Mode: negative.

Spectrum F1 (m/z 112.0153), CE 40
59.9694   11; 68.0017   100 = C2N2O-•;
69.0092   13 = C2HN2O- loss of HNCO; 112.0160   66 = C3H2N3O2- precursor
Call: Ion C3H2N3O2-, likely [M-H]- of C3H3N3O2; structure open. Confidence 0.98. Retention 334 s.

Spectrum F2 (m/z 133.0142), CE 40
71.0139   65 = C3H3O2- loss of CH2O3; 72.9932   29 = C2HO3- loss of C2H4O2;
89.0242   15 = C3H5O3- loss of CO2; 115.0036   100 = C4H3O4- loss of H2O;
133.0147   48 = C4H5O5- precursor
Call: The ion is C4H5O5-. Likely class: Hydroxy acids and derivatives. Confidence 1.00. Retention 335 s.

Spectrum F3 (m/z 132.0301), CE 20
88.0405   63 = C3H6NO2- loss of CO2; 88.9191   13;
105.1303   12; 115.0043   21 = C4H3O4- loss of NH3;
132.0302   100 = C4H6NO4- precursor
Call: The ion is C4H6NO4-. Likely class: Carboxylic acids and derivatives. Confidence 1.00. Retention 336 s.

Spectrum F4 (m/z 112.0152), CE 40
68.0017   100 = C2N2O-•; 69.0095   20 = C2HN2O- loss of HNCO;
112.0158   78 = C3H2N3O2- precursor
Call: Ion C3H2N3O2-, likely [M-H]- of C3H3N3O2; structure open. Confidence 0.98. Retention 340 s.

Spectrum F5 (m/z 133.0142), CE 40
71.0139   85 = C3H3O2- loss of CH2O3; 72.9930   36 = C2HO3- loss of C2H4O2;
115.0036   100 = C4H3O4- loss of H2O; 129.9314   18;
133.0148   97 = C4H5O5- precursor
Call: The ion is C4H5O5-. Confidence 1.00. Retention 340 s.

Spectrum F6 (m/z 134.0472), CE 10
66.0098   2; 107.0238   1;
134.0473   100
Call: The ion is C5H4N5-. Confidence 1.00. Retention 341 s.

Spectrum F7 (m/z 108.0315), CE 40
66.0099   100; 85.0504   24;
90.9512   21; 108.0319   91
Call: Ion C3H2N5-, likely [M-H]- of C3H3N5; structure open. Confidence 0.90. Retention 345 s.

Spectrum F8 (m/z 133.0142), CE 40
55.9726   8; 66.0100   11;
68.9309   10; 71.0139   59 = C3H3O2- loss of CH2O3;
89.0246   18 = C3H5O3- loss of CO2; 101.9968   9;
115.0037   100 = C4H3O4- loss of H2O; 128.0408   9;
133.0147   67 = C4H5O5- precursor
Call: The ion is C4H5O5-. Confidence 1.00. Retention 345 s.

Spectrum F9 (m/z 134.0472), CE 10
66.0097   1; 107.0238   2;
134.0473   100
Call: The ion is C5H4N5-. Confidence 1.00. Retention 346 s.

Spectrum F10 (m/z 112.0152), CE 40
58.0301   14; 66.0804   13;
68.0017   95 = C2N2O-•; 69.0095   12 = C2HN2O- loss of HNCO;
80.9281   12; 112.0158   100 = C3H2N3O2- precursor
Call: Ion C3H2N3O2-, likely [M-H]- of C3H3N3O2; structure open. Confidence 0.97. Retention 346 s.

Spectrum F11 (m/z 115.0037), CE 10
51.9116   29; 71.0141   100 = C3H3O2- loss of CO2;
71.0505   31; 115.0043   44 = C4H3O4- precursor
Call: Ion C4H3O4-, likely [M-H]- of C4H4O4; structure open. Confidence 0.96. Retention 350 s.
Ranked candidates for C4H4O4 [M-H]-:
  Fumaric acid, O=C(O)C=CC(=O)O: 32%
  2-oxooxetane-3-carboxylic acid, O=C(O)C1COC1=O: 8%
  3-hydroxy-4-oxobut-2-enoic acid, O=CC(O)=CC(=O)O: 5%
  not listed: 55%

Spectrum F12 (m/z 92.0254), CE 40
54.0215   12; 65.0147   42 = C3HN2- loss of HCN;
66.0100   34; 92.0256   100 = C4H2N3- precursor
Call: Ion C4H2N3-, likely [M-H]- of C4H3N3; structure open. Confidence 0.90. Retention 350 s.

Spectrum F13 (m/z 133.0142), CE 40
71.0140   75 = C3H3O2- loss of CH2O3; 72.9933   18 = C2HO3- loss of C2H4O2;
76.9884   9 = CHO4- loss of C3H4O; 88.8718   10;
89.0246   13 = C3H5O3- loss of CO2; 115.0039   100 = C4H3O4- loss of H2O;
133.0148   77 = C4H5O5- precursor
Call: The ion is C4H5O5-. Likely class: Hydroxy acids and derivatives. Confidence 1.00. Retention 351 s.

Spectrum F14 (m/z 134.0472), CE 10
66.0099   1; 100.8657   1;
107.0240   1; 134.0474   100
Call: The ion is C5H4N5-. Confidence 0.99. Retention 352 s.

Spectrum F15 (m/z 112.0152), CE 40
68.0017   100 = C2N2O-•; 69.0091   16 = C2HN2O- loss of HNCO;
112.0157   97 = C3H2N3O2- precursor
Call: Ion C3H2N3O2-, likely [M-H]- of C3H3N3O2; structure open. Confidence 0.98. Retention 352 s.

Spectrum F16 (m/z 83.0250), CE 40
56.9265   1; 68.0016   6 = C2N2O-•;
69.9556   1; 83.0253   100 = C3H3N2O- precursor
Call: Ion C3H3N2O-, likely [M-H]- of C3H4N2O; structure open. Confidence 0.91. Retention 354 s.

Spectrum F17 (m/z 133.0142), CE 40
50.9694   6; 71.0137   76 = C3H3O2- loss of CH2O3;
72.9931   17 = C2HO3- loss of C2H4O2; 89.0247   8 = C3H5O3- loss of CO2;
93.9573   6; 99.0141   6;
115.0036   100 = C4H3O4- loss of H2O; 133.0143   49 = C4H5O5- precursor
Call: The ion is C4H5O5-. Likely class: Hydroxy acids and derivatives. Confidence 1.00. Retention 356 s.

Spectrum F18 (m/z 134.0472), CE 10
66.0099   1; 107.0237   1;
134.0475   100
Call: The ion is C5H4N5-. Confidence 1.00. Retention 357 s.

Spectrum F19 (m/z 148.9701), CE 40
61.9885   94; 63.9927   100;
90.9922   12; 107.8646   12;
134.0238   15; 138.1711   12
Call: Unassigned. Retention 358 s.

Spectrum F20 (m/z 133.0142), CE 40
71.0138   59 = C3H3O2- loss of CH2O3; 72.9933   18 = C2HO3- loss of C2H4O2;
89.0251   5 = C3H5O3- loss of CO2; 115.0037   100 = C4H3O4- loss of H2O;
133.0145   51 = C4H5O5- precursor
Call: The ion is C4H5O5-. Likely class: Hydroxy acids and derivatives. Confidence 1.00. Retention 361 s.

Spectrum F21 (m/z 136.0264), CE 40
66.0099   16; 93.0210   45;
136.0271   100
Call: Ion C4H2N5O-, likely [M-H]- of C4H3N5O; structure open. Confidence 0.99. Retention 362 s.

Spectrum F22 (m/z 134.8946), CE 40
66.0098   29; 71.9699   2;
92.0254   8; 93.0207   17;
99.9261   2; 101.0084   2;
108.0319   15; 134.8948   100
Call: Unassigned. Retention 363 s.

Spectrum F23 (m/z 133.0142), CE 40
71.0140   62 = C3H3O2- loss of CH2O3; 72.9929   16 = C2HO3- loss of C2H4O2;
89.0247   8 = C3H5O3- loss of CO2; 103.9154   3;
115.0039   100 = C4H3O4- loss of H2O; 133.0146   55 = C4H5O5- precursor
Call: The ion is C4H5O5-. Likely class: Hydroxy acids and derivatives. Confidence 1.00. Retention 366 s.

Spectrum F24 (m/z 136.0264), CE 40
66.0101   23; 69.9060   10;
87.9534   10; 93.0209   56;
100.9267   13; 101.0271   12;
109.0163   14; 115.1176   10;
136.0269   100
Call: The ion is C4H2N5O-. This ion alone may not settle the call. Confidence 0.93. Retention 368 s.

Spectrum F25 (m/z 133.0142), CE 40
71.0139   64 = C3H3O2- loss of CH2O3; 72.9933   19 = C2HO3- loss of C2H4O2;
89.0246   5 = C3H5O3- loss of CO2; 108.9412   4;
115.0038   100 = C4H3O4- loss of H2O; 133.0146   46 = C4H5O5- precursor
Call: The ion is C4H5O5-. Likely class: Hydroxy acids and derivatives. Confidence 1.00. Retention 372 s.

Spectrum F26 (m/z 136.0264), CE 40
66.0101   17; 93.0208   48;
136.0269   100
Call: Ion C4H2N5O-, likely [M-H]- of C4H3N5O; structure open. Confidence 0.99. Retention 373 s.

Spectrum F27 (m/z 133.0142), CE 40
71.0140   74 = C3H3O2- loss of CH2O3; 72.9932   20 = C2HO3- loss of C2H4O2;
89.0247   9 = C3H5O3- loss of CO2; 115.0038   100 = C4H3O4- loss of H2O;
133.0146   64 = C4H5O5- precursor
Call: The ion is C4H5O5-. Likely class: Hydroxy acids and derivatives. Confidence 1.00. Retention 377 s.

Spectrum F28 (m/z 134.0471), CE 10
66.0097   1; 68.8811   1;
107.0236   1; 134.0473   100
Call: The ion is C5H4N5-. Confidence 0.99. Retention 378 s.

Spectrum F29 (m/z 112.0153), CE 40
68.0017   100 = C2N2O-•; 69.0094   13 = C2HN2O- loss of HNCO;
112.0160   89 = C3H2N3O2- precursor
Call: Ion C3H2N3O2-, likely [M-H]- of C3H3N3O2; structure open. Confidence 0.98. Retention 381 s.

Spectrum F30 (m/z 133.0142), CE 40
71.0140   70 = C3H3O2- loss of CH2O3; 72.9931   19 = C2HO3- loss of C2H4O2;
89.0248   7 = C3H5O3- loss of CO2; 115.0038   100 = C4H3O4- loss of H2O;
133.0145   48 = C4H5O5- precursor
Call: The ion is C4H5O5-. Likely class: Hydroxy acids and derivatives. Confidence 1.00. Retention 382 s.

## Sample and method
Acquired on: Thermo Orbitrap Exploris 120
Method: QC scan range m/z 70-160
Run type: pooled QC
Sample: chromatography: HILIC; Atlantis Premier BEH Z-HILIC Column (2.1 × 100 mm, 1.7 μm); material: Colon
Dataset: Untargeted metabolomics of the colon tissues from TIGARf/f mice and TIGARf/fVil1-Cre mice
